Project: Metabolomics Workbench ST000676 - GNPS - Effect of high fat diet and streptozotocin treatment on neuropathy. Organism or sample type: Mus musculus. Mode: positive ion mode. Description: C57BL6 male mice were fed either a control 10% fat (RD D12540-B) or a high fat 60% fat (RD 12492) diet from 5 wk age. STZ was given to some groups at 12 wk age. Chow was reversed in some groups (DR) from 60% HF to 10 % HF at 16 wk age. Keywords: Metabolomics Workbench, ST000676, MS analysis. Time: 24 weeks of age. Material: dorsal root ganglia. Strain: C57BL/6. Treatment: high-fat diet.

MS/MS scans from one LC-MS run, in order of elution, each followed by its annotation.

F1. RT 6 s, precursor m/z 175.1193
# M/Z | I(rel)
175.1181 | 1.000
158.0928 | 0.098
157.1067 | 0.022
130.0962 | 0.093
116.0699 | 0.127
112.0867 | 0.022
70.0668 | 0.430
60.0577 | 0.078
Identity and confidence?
Arginine, C6H14N4O2, [M+H]+, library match (level 2). SMILES N=C(N)NCCCC(N)C(=O)O.
Fragment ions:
175.1181 = precursor
158.0928 = C6H12N3O2+
116.0699 = C5H10NO2+ from *CCCC(N)C(=O)O
112.0867 = C5H10N3+

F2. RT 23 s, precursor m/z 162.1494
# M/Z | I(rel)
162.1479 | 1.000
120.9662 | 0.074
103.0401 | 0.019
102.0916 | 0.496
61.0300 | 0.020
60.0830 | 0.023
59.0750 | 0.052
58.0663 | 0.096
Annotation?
The ion is C8H20NO2+. Estimated probability 0.99.
Fragment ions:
162.1479 = precursor
102.0916 = C5H12NO+
Candidates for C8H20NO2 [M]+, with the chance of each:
0.14 CCCOC(O)C[N+](C)(C)C (in silico)
0.07 CC(C)OC(O)C[N+](C)(C)C (in silico)
0.04 2,4-dihydroxypentyl(trimethyl)azanium, CC(O)CC(O)C[N+](C)(C)C
0.75 not listed

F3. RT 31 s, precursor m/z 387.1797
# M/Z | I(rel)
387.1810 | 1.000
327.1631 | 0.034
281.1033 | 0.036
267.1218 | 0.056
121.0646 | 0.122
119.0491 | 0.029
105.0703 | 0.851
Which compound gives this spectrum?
Ion C22H27O6+, likely [M+H]+ of C22H26O6; structure open. Estimated probability 0.90.
Fragment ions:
387.1810 = precursor
281.1033 = C14H17O6+
267.1218 = C14H19O5+
121.0646 = C8H9O+
105.0703 = C8H9+
Candidates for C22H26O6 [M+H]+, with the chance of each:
0.51 Cc1ccc(C2OC3COC(c4ccc(C)cc4)OC3C(C(O)CO)O2)cc1
0.05 Cc1ccc(C2OCC(C3OC(c4ccc(C)cc4)OC3C(O)CO)O2)cc1
0.04 Cc1ccc(C2OCC(C(O)C(O)C3COC(c4ccc(C)cc4)O3)O2)cc1
0.40 not listed

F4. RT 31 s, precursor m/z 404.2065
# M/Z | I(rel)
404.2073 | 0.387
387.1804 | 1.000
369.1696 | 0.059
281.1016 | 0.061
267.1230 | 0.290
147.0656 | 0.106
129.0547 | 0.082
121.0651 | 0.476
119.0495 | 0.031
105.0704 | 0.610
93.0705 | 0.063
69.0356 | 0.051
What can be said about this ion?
Ion C22H30NO6+, likely [M+NH4]+ of C22H26O6; structure open. Estimated probability 0.99.
Fragment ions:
404.2073 = precursor
387.1804 = C22H27O6+
369.1696 = C22H25O5+
281.1016 = C14H17O6+
267.1230 = C14H19O5+
147.0656 = C6H11O4+
129.0547 = C6H9O3+
121.0651 = C8H9O+
105.0704 = C8H9+
93.0705 = C7H9+
Candidates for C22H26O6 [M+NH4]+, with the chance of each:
0.47 Cc1ccc(C2OC3COC(c4ccc(C)cc4)OC3C(C(O)CO)O2)cc1
0.06 Cc1cccc(C2OC3COC(c4cccc(C)c4)OC3C(C(O)CO)O2)c1
0.05 Cc1ccccc1C1OC2COC(c3ccccc3C)OC2C(C(O)CO)O1
0.04 Cc1ccc(C2OCC(C3OC(c4ccc(C)cc4)OC3C(O)CO)O2)cc1
0.38 not listed

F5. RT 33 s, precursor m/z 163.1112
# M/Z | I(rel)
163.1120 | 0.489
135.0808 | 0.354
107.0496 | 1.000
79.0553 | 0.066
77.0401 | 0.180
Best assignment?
The ion is C11H15O+. Estimated probability 1.00.
Fragment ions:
163.1120 = precursor
135.0808 = C9H11O+
107.0496 = C7H7O+
Candidates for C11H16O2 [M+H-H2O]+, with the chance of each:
0.10 1-(4-ethoxyphenyl)propan-1-ol, CCOc1ccc(C(O)CC)cc1
0.90 not listed

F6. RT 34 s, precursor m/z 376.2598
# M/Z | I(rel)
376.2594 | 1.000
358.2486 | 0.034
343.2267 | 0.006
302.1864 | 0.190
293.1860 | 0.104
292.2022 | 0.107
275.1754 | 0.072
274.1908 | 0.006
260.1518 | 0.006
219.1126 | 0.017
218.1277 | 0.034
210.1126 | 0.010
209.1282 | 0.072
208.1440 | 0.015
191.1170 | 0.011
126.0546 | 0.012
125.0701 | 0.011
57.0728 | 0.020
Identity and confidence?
The ion is C21H34N3O3+. Estimated probability 0.94.
Fragment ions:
376.2594 = precursor
358.2486 = C21H32N3O2+
302.1864 = C17H24N3O2+
293.1860 = C16H25N2O3+
292.2022 = C16H26N3O2+
275.1754 = C16H23N2O2+
219.1126 = C12H15N2O2+
218.1277 = C12H16N3O+
210.1126 = C11H16NO3+
209.1282 = C11H17N2O2+
208.1440 = C11H18N3O+
191.1170 = C11H15N2O+
126.0546 = C6H8NO2+
125.0701 = C6H9N2O+

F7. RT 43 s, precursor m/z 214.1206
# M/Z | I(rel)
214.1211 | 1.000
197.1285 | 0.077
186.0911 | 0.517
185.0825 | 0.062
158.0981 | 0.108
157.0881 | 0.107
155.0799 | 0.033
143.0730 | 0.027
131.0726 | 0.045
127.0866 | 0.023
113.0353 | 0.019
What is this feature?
Ion C14H16NO+, likely [M+H]+ of C14H15NO; structure open. Estimated probability 0.92.
Fragment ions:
214.1211 = precursor
186.0911 = C12H12NO+
185.0825 = C12H11NO+•
157.0881 = C11H11N+•

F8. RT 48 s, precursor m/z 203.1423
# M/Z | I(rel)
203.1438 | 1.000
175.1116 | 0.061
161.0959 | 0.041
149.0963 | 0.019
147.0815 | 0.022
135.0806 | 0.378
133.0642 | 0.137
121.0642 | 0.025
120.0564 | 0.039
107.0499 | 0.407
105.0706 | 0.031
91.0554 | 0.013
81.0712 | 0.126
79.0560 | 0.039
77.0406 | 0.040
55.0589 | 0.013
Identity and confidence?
The ion is C14H19O+. Estimated probability 1.00.
Fragment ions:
203.1438 = precursor
175.1116 = C12H15O+
161.0959 = C11H13O+
149.0963 = C10H13O+
135.0806 = C9H11O+
133.0642 = C9H9O+
121.0642 = C8H9O+
107.0499 = C7H7O+
105.0706 = C8H9+

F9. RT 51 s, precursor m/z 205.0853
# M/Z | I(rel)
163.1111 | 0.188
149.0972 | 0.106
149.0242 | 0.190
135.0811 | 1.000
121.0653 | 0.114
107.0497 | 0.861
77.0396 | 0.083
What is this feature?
The ion is C12H13O3+. Estimated probability 0.94.
Fragment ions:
149.0242 = C8H5O3+
135.0811 = C9H11O+
121.0653 = C8H9O+
107.0497 = C7H7O+

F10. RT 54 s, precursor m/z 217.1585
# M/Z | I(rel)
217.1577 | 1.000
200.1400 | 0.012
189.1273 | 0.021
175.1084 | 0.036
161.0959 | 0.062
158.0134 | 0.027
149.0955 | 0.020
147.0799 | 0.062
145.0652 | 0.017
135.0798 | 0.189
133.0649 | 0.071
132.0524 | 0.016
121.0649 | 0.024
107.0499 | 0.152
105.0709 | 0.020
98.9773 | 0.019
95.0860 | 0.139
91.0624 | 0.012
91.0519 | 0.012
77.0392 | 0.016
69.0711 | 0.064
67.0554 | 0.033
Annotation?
The ion is C15H21O+. May be an in-source fragment. Estimated probability 1.00.
Fragment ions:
217.1577 = precursor
189.1273 = C13H17O+
161.0959 = C11H13O+
149.0955 = C10H13O+
147.0799 = C10H11O+
145.0652 = C10H9O+
135.0798 = C9H11O+
133.0649 = C9H9O+
121.0649 = C8H9O+
107.0499 = C7H7O+
95.0860 = C7H11+
77.0392 = C6H5+

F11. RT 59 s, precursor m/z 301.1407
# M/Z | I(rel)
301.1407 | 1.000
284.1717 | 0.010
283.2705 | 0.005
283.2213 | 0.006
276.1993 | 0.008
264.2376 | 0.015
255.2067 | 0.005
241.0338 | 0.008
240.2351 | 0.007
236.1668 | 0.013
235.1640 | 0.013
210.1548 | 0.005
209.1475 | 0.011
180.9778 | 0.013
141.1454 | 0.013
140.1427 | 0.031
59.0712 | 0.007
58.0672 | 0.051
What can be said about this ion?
Unassigned.

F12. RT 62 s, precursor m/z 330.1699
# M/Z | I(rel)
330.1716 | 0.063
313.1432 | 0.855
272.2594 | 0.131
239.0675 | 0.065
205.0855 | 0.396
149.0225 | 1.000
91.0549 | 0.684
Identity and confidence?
The ion is C19H24NO4+. Estimated probability 1.00.
Fragment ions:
330.1716 = precursor
313.1432 = C19H21O4+
205.0855 = C12H13O3+
149.0225 = C8H5O3+
91.0549 = C7H7+

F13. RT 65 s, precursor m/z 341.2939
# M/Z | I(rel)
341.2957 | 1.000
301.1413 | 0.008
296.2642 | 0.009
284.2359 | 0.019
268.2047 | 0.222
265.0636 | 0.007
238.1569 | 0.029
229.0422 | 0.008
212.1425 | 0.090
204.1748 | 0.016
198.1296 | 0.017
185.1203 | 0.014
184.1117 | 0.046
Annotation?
Ion C23H37N2+, likely [M+H]+ of C23H36N2; structure open. Estimated probability 0.94.
Fragment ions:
341.2957 = precursor
284.2359 = C20H30N+
268.2047 = C19H26N+
212.1425 = C15H18N+
204.1748 = C14H22N+
184.1117 = C13H14N+
Candidates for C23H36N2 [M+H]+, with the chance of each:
0.06 CC1(C)CC=C(c2cc(C3CC(C)(C)NC(C)(C)C3)ccc2N)CC1
0.04 CCCCN=C1C(Nc2c(C(C)C)cccc2C(C)C)=C(C)CC1C
0.90 not listed

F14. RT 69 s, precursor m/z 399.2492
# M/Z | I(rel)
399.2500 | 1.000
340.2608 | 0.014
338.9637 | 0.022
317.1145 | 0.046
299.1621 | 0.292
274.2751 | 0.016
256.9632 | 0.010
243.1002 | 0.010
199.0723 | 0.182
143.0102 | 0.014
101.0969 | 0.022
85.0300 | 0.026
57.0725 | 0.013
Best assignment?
C18H39O7P, seen as [M+H]+. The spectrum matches Tri(butoxyethyl)phosphate, CCCCOCCOP(=O)(OCCOCCCC)OCCOCCCC (MSI level 2). Alternative with the same formula: CCCCOC(C)OP(=O)(OC(C)OCCCC)OC(C)OCCCC.
Fragment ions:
399.2500 = precursor
299.1621 = C12H28O6P+
243.1002 = C8H20O6P+
199.0723 = C6H16O5P+
143.0102 = C2H8O5P+
101.0969 = C6H13O+

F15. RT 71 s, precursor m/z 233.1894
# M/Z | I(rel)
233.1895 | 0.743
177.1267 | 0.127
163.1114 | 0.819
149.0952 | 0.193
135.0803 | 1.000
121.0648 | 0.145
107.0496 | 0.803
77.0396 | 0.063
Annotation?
The ion is C16H25O+. Estimated probability 1.00.
Fragment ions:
233.1895 = precursor
177.1267 = C12H17O+
163.1114 = C11H15O+
149.0952 = C10H13O+
135.0803 = C9H11O+
121.0648 = C8H9O+
107.0496 = C7H7O+

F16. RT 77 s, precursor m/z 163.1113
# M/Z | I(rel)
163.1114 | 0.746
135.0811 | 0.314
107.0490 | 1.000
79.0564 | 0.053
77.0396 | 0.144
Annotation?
The ion is C11H15O+. Estimated probability 0.91.
Fragment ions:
163.1114 = precursor
135.0811 = C9H11O+
107.0490 = C7H7O+

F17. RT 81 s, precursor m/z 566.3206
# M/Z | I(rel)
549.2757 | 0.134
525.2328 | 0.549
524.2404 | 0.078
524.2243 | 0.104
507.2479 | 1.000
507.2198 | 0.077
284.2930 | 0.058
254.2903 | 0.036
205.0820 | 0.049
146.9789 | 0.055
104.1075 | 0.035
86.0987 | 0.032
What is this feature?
[M+Na]+ of LPC 20:4, C28H50NO7P. This ion alone may not settle the call. Estimated probability 0.92.
Fragment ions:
507.2479 = C25H41NaO7P+
284.2930 = C18H38NO+

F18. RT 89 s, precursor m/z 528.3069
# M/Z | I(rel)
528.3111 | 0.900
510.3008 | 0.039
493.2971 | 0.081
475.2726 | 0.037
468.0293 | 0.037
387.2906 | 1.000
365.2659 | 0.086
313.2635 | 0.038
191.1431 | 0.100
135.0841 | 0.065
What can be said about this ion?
Lipid: LPE 22:5 (C27H46NO7P, [M+H]+).
Fragment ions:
528.3111 = precursor
387.2906 = C25H39O3+
191.1431 = C13H19O+

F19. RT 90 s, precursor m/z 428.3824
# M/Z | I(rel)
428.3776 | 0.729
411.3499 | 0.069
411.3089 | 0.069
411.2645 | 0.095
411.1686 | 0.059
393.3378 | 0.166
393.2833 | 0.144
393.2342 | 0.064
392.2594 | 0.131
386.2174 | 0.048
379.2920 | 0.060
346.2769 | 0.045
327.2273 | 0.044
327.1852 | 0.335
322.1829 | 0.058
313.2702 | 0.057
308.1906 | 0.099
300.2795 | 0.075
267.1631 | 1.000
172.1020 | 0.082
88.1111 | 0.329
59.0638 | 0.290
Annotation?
Not annotated.

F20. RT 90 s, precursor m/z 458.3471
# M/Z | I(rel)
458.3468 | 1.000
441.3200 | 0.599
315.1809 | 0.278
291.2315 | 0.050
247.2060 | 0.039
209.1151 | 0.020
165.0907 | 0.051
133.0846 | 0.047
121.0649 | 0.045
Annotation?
Ion C25H48NO6+, likely [M+NH4]+ of C25H44O6; structure open. Estimated probability 0.99.
Fragment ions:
458.3468 = precursor
441.3200 = C25H45O6+
315.1809 = C16H27O6+
247.2060 = C17H27O+
165.0907 = C10H13O2+
121.0649 = C8H9O+
Candidates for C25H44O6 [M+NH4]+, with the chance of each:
0.50 CCCCCCC(C)(C)c1ccc(OCCOCCOCCOCCOCCO)cc1
0.06 CCCCCCCCCc1ccc(OCCOCCOCCOCCOCCO)cc1
0.04 CCC(C)CCC(CC)c1ccc(OCCOCCOCCOCCOCCO)cc1
0.04 CCCCCC(C)(CC)c1ccc(OCCOCCOCCOCCOCCO)cc1
0.36 not listed

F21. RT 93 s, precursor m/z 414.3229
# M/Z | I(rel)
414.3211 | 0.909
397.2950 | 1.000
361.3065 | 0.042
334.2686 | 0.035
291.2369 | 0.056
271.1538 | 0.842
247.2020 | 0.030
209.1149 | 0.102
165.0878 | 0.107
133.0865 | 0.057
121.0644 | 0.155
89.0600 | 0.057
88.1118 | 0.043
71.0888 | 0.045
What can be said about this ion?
Ion C23H44NO5+, likely [M+NH4]+ of C23H40O5; structure open. Estimated probability 0.92.
Fragment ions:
414.3211 = precursor
397.2950 = C23H41O5+
271.1538 = C14H23O5+
121.0644 = C8H9O+
Candidates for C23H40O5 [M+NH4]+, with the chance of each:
0.30 CCCCCCC(C)(C)c1ccc(OCCOCCOCCOCCO)cc1
0.70 not listed

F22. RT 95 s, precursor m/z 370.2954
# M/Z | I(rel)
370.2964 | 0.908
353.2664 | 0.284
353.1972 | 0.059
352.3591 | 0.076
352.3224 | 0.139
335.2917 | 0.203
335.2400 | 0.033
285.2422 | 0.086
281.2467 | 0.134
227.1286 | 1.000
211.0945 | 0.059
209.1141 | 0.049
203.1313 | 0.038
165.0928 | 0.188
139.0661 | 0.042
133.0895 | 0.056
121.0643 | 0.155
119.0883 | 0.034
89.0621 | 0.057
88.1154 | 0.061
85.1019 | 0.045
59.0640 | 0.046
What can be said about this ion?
The ion is C21H40NO4+. Estimated probability 1.00.
Fragment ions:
370.2964 = precursor
353.2664 = C21H37O4+
285.2422 = C17H33O3+
281.2467 = C18H33O2+
227.1286 = C12H19O4+
121.0643 = C8H9O+
85.1019 = C6H13+
Candidates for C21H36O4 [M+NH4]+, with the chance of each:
0.08 2-[2-[2-(4-nonylphenoxy)ethoxy]ethoxy]ethanol, CCCCCCCCCc1ccc(OCCOCCOCCO)cc1
0.07 CCCCCCC(C)(C)c1ccc(OCCOCCOCCO)cc1
0.85 not listed

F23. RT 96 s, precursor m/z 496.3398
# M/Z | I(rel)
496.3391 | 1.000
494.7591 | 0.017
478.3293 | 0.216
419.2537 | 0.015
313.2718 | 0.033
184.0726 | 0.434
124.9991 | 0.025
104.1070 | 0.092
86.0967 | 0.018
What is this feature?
lysophosphatidylcholine; LPC 16:0; C24H50NO7P; [M+H]+.
Fragment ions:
496.3391 = precursor
478.3293 = C24H49NO6P+
313.2718 = C19H37O3+
184.0726 = C5H15NO4P+
124.9991 = C2H6O4P+
104.1070 = C5H14NO+
86.0967 = C5H12N+

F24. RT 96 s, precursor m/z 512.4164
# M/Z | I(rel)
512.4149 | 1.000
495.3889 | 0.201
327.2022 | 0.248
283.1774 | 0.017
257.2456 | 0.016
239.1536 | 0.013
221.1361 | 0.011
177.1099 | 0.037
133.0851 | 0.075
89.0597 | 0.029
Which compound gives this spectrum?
Ion C26H58NO8+, likely [M+NH4]+ of C26H54O8; structure open. Estimated probability 0.97.
Fragment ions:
512.4149 = precursor
495.3889 = C26H55O8+
327.2022 = C14H31O8+
133.0851 = C6H13O3+
89.0597 = C4H9O2+
Candidates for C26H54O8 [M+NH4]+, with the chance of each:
0.18 Dodecylheptaglycol, CCCCCCCCCCCCOCCOCCOCCOCCOCCOCCOCCO
0.07 CCCCCCCCCCC(C)OCCOCCOCCOCCOCCOCCOCCO (in silico)
0.06 CCCCCCCC(CCCC)OCCOCCOCCOCCOCCOCCOCCO
0.69 not listed

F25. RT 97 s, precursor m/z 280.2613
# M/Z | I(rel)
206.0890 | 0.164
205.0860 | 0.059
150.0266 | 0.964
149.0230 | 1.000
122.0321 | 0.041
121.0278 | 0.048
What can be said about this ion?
No annotation.
